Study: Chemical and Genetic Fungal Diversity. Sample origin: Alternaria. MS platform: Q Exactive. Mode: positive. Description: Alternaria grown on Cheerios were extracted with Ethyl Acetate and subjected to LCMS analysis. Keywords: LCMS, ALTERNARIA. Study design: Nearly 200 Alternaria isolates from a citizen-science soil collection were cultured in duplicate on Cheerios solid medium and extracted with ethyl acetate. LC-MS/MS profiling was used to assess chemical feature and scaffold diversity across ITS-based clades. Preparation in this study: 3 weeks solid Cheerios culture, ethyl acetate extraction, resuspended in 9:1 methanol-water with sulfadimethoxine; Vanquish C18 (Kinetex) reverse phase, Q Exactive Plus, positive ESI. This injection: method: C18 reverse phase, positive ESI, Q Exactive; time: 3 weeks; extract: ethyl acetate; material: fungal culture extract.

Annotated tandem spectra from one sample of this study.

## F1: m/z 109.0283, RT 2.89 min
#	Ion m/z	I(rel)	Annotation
1	53.0389	0.32	C4H5+
2	54.0422	0.01
3	67.0543	0.07
4	77.9986	0.01
5	79.0542	0.01
6	80.0494	0.01
7	81.0334	0.39	C5H5O+
8	81.0698	0.03
9	82.0367	0.01
10	87.0039	0.07
11	96.0091	0.01
12	109.0283	1.00	C6H5O2+ precursor
Assignment: The ion is C6H5O2+. Confidence 1.00.
Ranked candidates: 1,4-benzoquinone, O=C1C=CC(=O)C=C1 as [M+H]+ 27%; 5-Hydroxymethyl-2-furancarboxaldehyde, O=Cc1ccc(CO)o1 as [M+H-H2O]+ 10%; 1,2-Benzoquinone, O=C1C=CC=CC1=O as [M+H]+ 6%; something else 57%

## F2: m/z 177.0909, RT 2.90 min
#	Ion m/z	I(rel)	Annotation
1	91.0541	0.02
2	119.0489	0.04	C8H7O+
3	119.0854	0.04
4	121.0646	0.02
5	144.0567	0.47	C10H8O+•
6	145.0597	0.03
7	149.0594	0.15	C9H9O2+
8	150.0912	0.02
9	159.0801	1.00	C11H11O+
10	160.0838	0.09
11	177.0903	0.05	C11H13O2+ precursor
Assignment: The ion is C11H13O2+. Confidence 1.00.

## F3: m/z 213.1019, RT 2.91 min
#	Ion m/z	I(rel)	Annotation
1	57.0701	0.14
2	85.0646	0.05	C5H9O+
3	125.0595	0.06
4	125.0959	0.05
5	139.0388	0.08
6	141.0544	0.05
7	151.0725	0.09
8	153.0544	0.11
9	172.0965	0.34
10	180.1017	0.11
11	195.0647	0.26
12	195.0916	1.00	C13H11N2+
13	196.0942	0.10
14	213.1015	0.72	C13H13N2O+ precursor
Assignment: Ion C13H13N2O+, likely [M+H]+ of C13H12N2O; structure open. Confidence 0.98.
